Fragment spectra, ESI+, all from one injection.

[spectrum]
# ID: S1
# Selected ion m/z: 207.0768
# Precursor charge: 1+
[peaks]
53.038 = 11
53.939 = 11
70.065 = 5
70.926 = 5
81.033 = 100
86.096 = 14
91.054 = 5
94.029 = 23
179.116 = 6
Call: Ion formula C10H11N2O3+; adduct and structure open. Retention 1.1 min.

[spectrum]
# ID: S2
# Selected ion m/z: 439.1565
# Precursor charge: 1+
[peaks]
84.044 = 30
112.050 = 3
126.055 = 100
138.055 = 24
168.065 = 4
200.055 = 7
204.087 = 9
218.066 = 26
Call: Ion C16H27N2O12+, likely [M+H]+ of C16H26N2O12; structure open. Likely class: Organooxygen compounds. Retention 0.9 min.

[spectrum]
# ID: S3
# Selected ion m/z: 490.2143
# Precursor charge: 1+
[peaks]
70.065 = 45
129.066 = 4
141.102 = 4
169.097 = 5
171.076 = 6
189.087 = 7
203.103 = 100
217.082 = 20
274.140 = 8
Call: Ion C19H32N5O10+, likely [M+H]+ of C19H31N5O10; structure open. Retention 1.1 min.

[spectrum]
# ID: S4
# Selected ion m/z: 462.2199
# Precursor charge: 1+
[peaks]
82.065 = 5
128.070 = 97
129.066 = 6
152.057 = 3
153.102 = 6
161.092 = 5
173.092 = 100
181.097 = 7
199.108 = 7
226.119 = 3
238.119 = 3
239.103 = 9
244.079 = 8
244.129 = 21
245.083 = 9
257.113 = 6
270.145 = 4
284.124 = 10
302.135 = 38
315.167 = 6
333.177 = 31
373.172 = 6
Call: Ion C18H32N5O9+, likely [M+H]+ of C18H31N5O9; structure open. Likely class: Carboxylic acids and derivatives. Retention 0.8 min.
Candidates for C18H31N5O9 [M+H]+, with the chance of each: CC(NC(=O)C(C)NC(=O)C(CCCC(N)C(=O)O)NC(=O)CCC(N)C(=O)O)C(=O)O (in silico), p=0.09; Ala-gamma-Glu-meso-Dap-Ala, CC(N)C(=O)NC(CCC(=O)NC(CCCC(N)C(=O)O)C(=O)NC(C)C(=O)O)C(=O)O, p=0.05; none of these, p=0.86

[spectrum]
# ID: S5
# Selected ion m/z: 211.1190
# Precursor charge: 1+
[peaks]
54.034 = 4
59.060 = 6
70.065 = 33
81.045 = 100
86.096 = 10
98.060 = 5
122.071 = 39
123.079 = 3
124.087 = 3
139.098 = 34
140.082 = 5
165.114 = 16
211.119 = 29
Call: Ion C9H15N4O2+, likely [M+H]+ of C9H14N4O2; structure open. Retention 1.1 min.
Candidates for C9H14N4O2 [M+H]+, with the chance of each: Cc1ncc(CNC(=O)C(C)O)c(N)n1 (in silico), p=0.19; none of these, p=0.81

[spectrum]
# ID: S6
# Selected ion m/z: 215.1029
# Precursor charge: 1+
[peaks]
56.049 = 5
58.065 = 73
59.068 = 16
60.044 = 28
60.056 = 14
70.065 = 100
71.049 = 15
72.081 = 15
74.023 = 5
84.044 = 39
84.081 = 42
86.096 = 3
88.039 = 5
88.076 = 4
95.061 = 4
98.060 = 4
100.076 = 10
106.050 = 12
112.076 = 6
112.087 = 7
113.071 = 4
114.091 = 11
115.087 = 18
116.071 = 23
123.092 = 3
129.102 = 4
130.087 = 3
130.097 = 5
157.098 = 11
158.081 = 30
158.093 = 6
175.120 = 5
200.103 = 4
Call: Ion formula C9H15N2O4+; adduct and structure open. Likely class: Carboxylic acids and derivatives. Retention 0.9 min.

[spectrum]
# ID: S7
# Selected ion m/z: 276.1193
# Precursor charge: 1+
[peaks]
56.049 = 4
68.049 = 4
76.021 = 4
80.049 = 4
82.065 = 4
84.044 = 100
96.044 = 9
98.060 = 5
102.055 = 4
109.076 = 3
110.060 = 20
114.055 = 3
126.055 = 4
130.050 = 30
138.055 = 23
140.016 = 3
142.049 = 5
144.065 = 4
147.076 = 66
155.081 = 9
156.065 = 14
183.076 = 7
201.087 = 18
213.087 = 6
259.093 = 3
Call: Fragments: 147.076 C5H11N2O3+, 84.044 C4H6NO+. Ion formula C10H18N3O6+; adduct and structure open. Likely class: Carboxylic acids and derivatives. Retention 0.9 min.

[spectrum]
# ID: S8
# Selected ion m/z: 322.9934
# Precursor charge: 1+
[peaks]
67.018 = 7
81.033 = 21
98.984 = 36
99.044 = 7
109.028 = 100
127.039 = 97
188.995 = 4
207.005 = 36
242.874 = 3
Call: Assigned ions: 127.039 C6H7O3+, 109.028 C6H5O2+. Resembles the [M+H]+ spectrum of Inositol 3,4-bisphosphate (O=P(O)(O)OC1C(O)C(O)C(O)C(O)C1OP(=O)(O)O, m/z 341.0033); the precursor differs by -H2O. Ion formula C6H13O11P2+. The link is tentative. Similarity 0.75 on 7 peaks. Retention 0.8 min.

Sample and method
Organism: Escherichia coli
MS platform: Orbitrap ID-X
Preparation in this study: Culture extracts made by butanol extraction, XAD resin adsorption or methanol pellet extraction; non-targeted LC-MS/MS on an Orbitrap ID-X.
Sample metadata: extract: methanol pellet extraction; method: Orbitrap ID-X LC-MS/MS
Data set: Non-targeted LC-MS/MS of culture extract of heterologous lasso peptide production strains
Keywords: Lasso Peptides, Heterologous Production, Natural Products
